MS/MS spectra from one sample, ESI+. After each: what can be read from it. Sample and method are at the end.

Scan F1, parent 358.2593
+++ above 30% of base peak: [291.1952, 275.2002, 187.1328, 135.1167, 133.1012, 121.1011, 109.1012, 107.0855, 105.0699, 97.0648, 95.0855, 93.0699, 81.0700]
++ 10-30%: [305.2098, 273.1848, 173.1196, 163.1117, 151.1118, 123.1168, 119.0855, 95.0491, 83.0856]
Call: Composition C19H36NO5+; not identified further. Elutes at 5.1 min.
Assigned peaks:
- 81.0700 C6H9+
- 83.0856 C6H11+
- 93.0699 C7H9+
- 95.0491 C6H7O+
- 95.0855 C7H11+
- 97.0648 C6H9O+
- 105.0699 C8H9+
- 107.0855 C8H11+
- 109.1012 C8H13+
- 119.0855 C9H11+
- 123.1168 C9H15+
- 135.1167 C10H15+
- 151.1118 C10H15O+
- 163.1117 C11H15O+
- 173.1196 C12H15N+•
- 187.1328 C10H19O3+
- 273.1848 C18H25O2+ loss of CH11NO3
- 275.2002 C18H27O2+ loss of CH9NO3
- 291.1952 C18H27O3+ loss of CH9NO2
- 305.2098 C19H29O3+ loss of 2 H2O + NH3

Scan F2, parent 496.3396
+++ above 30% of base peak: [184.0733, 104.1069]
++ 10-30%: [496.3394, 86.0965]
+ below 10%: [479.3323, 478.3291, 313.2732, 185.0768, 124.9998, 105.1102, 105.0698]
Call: Fragments are those of a lysophosphatidylcholine. Mass fits LPC 16:0, C24H50NO7P, as [M+H]+. Elutes at 5.1 min.
Assigned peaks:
- 86.0965 C5H12N+
- 104.1069 C5H14NO+
- 124.9998 C2H6O4P+
- 184.0733 C5H15NO4P+
- 478.3291 C24H49NO6P+ loss of H2O
- 496.3394 C24H51NO7P+ (precursor)

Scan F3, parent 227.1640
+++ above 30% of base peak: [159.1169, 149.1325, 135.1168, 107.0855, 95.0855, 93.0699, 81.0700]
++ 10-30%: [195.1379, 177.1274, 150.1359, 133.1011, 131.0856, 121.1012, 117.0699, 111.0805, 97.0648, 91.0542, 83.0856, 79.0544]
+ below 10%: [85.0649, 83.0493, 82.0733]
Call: Composition C13H23O3+; not identified further. Elutes at 5.2 min.
Assigned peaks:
- 79.0544 C6H7+
- 81.0700 C6H9+
- 83.0493 C5H7O+
- 83.0856 C6H11+
- 85.0649 C5H9O+
- 91.0542 C7H7+
- 93.0699 C7H9+
- 95.0855 C7H11+
- 97.0648 C6H9O+
- 107.0855 C8H11+
- 111.0805 C7H11O+
- 117.0699 C9H9+
- 131.0856 C10H11+ loss of C3H12O3
- 135.1168 C10H15+ loss of C3H8O3
- 149.1325 C11H17+ loss of C2H6O3
- 159.1169 C12H15+ loss of CH8O3
- 177.1274 C12H17O+ loss of CH6O2
- 195.1379 C12H19O2+ loss of CH4O

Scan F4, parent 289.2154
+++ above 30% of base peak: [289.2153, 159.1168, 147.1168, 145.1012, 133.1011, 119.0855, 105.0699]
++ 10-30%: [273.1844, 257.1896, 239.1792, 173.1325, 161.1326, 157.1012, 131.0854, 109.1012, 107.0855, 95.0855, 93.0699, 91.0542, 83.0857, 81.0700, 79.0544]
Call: Composition C19H29O2+; not identified further. Elutes at 5.1 min.
Assigned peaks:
- 79.0544 C6H7+
- 81.0700 C6H9+
- 83.0857 C6H11+
- 91.0542 C7H7+
- 93.0699 C7H9+
- 95.0855 C7H11+
- 105.0699 C8H9+
- 107.0855 C8H11+
- 109.1012 C8H13+
- 119.0855 C9H11+
- 131.0854 C10H11+
- 145.1012 C11H13+
- 147.1168 C11H15+
- 157.1012 C12H13+
- 159.1168 C12H15+
- 161.1326 C12H17+
- 173.1325 C13H17+
- 239.1792 C18H23+ loss of CH6O2
- 257.1896 C18H25O+ loss of CH4O
- 273.1844 C18H25O2+ loss of CH4
- 289.2153 C19H29O2+ (precursor)

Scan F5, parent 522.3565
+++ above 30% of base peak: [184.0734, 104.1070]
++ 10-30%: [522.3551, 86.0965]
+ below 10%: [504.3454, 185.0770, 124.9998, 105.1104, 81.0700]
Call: lysophosphatidylcholine; LPC 18:1; C26H52NO7P; [M+H]+. Elutes at 5.2 min.
Assigned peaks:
- 86.0965 C5H12N+
- 104.1070 C5H14NO+
- 124.9998 C2H6O4P+
- 184.0734 C5H15NO4P+
- 504.3454 C26H51NO6P+ loss of H2O
- 522.3551 C26H53NO7P+ (precursor)

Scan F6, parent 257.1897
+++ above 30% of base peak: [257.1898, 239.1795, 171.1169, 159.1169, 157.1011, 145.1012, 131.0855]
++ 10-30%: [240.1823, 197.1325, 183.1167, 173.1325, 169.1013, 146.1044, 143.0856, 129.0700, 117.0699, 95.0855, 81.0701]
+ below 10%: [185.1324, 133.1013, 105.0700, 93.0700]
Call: Composition C18H25O+; not identified further. Elutes at 5.2 min.
Assigned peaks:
- 81.0701 C6H9+
- 93.0700 C7H9+
- 95.0855 C7H11+
- 105.0700 C8H9+
- 117.0699 C9H9+
- 129.0700 C10H9+
- 131.0855 C10H11+
- 143.0856 C11H11+
- 145.1012 C11H13+
- 157.1011 C12H13+
- 159.1169 C12H15+ loss of C6H10O
- 169.1013 C13H13+ loss of C5H12O
- 171.1169 C13H15+ loss of C5H10O
- 173.1325 C13H17+ loss of C5H8O
- 183.1167 C14H15+ loss of C4H10O
- 185.1324 C14H17+ loss of C4H8O
- 197.1325 C15H17+ loss of C3H8O
- 239.1795 C18H23+ loss of H2O
- 257.1898 C18H25O+ (precursor)

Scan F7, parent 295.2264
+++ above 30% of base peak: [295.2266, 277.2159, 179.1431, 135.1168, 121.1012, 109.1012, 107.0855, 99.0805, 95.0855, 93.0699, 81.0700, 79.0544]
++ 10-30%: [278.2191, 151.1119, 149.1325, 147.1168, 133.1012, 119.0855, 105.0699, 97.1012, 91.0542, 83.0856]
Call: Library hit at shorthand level: FA 18:3;O | C18H30O3 | [M+H]+. Elutes at 5.2 min.
Assigned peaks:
- 79.0544 C6H7+
- 81.0700 C6H9+
- 83.0856 C6H11+
- 91.0542 C7H7+
- 93.0699 C7H9+
- 95.0855 C7H11+
- 97.1012 C7H13+
- 99.0805 C6H11O+
- 105.0699 C8H9+
- 107.0855 C8H11+
- 109.1012 C8H13+
- 119.0855 C9H11+
- 135.1168 C10H15+
- 147.1168 C11H15+
- 149.1325 C11H17+
- 151.1119 C10H15O+
- 179.1431 C12H19O+
- 277.2159 C18H29O2+ loss of H2O
- 295.2266 C18H31O3+ (precursor)

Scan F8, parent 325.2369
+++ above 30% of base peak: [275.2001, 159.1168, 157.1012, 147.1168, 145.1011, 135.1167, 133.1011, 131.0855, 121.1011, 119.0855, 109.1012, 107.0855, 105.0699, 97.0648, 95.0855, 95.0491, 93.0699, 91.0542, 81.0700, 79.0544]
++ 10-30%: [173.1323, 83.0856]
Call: Ion C19H33O4+, likely [M+H]+ of C19H32O4; structure open. Elutes at 5.2 min.
Assigned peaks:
- 79.0544 C6H7+
- 81.0700 C6H9+
- 83.0856 C6H11+
- 91.0542 C7H7+
- 93.0699 C7H9+
- 95.0491 C6H7O+
- 95.0855 C7H11+
- 97.0648 C6H9O+
- 105.0699 C8H9+
- 107.0855 C8H11+
- 109.1012 C8H13+
- 119.0855 C9H11+
- 131.0855 C10H11+
- 135.1167 C10H15+
- 145.1011 C11H13+
- 147.1168 C11H15+
- 157.1012 C12H13+
- 159.1168 C12H15+
- 173.1323 C13H17+
- 275.2001 C18H27O2+ loss of CH6O2

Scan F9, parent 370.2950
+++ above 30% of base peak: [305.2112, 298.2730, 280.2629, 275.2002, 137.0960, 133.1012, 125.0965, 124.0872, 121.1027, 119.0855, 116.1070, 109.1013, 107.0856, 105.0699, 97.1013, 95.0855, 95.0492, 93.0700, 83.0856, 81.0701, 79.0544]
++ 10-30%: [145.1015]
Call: Composition C21H40NO4+; not identified further. Elutes at 5.2 min.
Assigned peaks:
- 79.0544 C6H7+
- 81.0701 C6H9+
- 83.0856 C6H11+
- 93.0700 C7H9+
- 95.0492 C6H7O+
- 95.0855 C7H11+
- 97.1013 C7H13+
- 105.0699 C8H9+
- 107.0856 C8H11+
- 109.1013 C8H13+
- 119.0855 C9H11+
- 125.0965 C8H13O+
- 137.0960 C9H13O+
- 145.1015 C11H13+
- 275.2002 C18H27O2+ loss of C3H13NO2
- 280.2629 C18H34NO+ loss of C3H6O3
- 298.2730 C18H36NO2+ loss of C3H4O2

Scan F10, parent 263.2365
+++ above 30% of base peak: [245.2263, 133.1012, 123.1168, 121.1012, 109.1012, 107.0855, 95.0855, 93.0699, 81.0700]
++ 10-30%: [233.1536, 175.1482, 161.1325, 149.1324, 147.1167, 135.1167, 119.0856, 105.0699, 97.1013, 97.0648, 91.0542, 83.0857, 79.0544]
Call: No annotation. Elutes at 5.2 min.

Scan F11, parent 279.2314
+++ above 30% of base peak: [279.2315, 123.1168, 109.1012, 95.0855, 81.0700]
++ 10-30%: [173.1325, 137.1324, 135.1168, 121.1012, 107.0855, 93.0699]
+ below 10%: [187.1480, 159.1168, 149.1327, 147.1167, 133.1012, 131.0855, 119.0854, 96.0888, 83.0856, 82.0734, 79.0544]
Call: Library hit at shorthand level: FA 18:3 | C18H30O2 | [M+H]+. The chain is known only by its carbons and double bonds. Elutes at 5.2 min.
Assigned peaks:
- 79.0544 C6H7+
- 81.0700 C6H9+
- 83.0856 C6H11+
- 93.0699 C7H9+
- 95.0855 C7H11+
- 107.0855 C8H11+
- 109.1012 C8H13+
- 119.0854 C9H11+
- 123.1168 C9H15+
- 131.0855 C10H11+
- 135.1168 C10H15+
- 137.1324 C10H17+
- 147.1167 C11H15+
- 149.1327 C11H17+
- 279.2315 C18H31O2+ (precursor)

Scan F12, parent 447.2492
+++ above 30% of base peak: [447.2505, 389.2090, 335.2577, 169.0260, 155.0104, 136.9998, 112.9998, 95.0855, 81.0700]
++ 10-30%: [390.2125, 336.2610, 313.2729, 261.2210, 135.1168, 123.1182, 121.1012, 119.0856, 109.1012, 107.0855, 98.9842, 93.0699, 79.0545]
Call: Ion C22H40O7P+, likely [M+H]+ of C22H39O7P; structure open. Likely class: Glycerophospholipids. Elutes at 5.2 min.
Assigned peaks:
- 79.0545 C6H7+
- 81.0700 C6H9+
- 93.0699 C7H9+
- 95.0855 C7H11+
- 98.9842 H4O4P+
- 107.0855 C8H11+
- 109.1012 C8H13+
- 112.9998 CH6O4P+
- 119.0856 C9H11+
- 135.1168 C10H15+
- 136.9998 C3H6O4P+
- 155.0104 C3H8O5P+
- 169.0260 C4H10O5P+
- 261.2210 C18H29O+
- 313.2729 C19H37O3+
- 335.2577 C21H35O3+
- 389.2090 C19H34O6P+ loss of C3H6O
- 447.2505 C22H40O7P+ (precursor)
Candidates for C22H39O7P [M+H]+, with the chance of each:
- 0.11 CCC=CCC=CCC=CCCCCCCCC(=O)OCC(O)COP(=O)(O)OC (in silico)
- 0.04 CCC=CCC=CCC=CCCCCCCCC(=O)OC(CO)COP(=O)(O)OC (in silico)
- 0.85 not listed

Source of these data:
Source: Zea mays with Bacillus subtilis
MS platform: Q-Exactive
Preparation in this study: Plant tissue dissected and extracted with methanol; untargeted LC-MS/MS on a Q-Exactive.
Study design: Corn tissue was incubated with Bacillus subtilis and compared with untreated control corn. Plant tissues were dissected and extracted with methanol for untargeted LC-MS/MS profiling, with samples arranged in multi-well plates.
Extract: methanol
Material: corn plant tissue
Treatment: Bacillus subtilis inoculation
Dataset: Corn-Bacillus Interaction V
Repository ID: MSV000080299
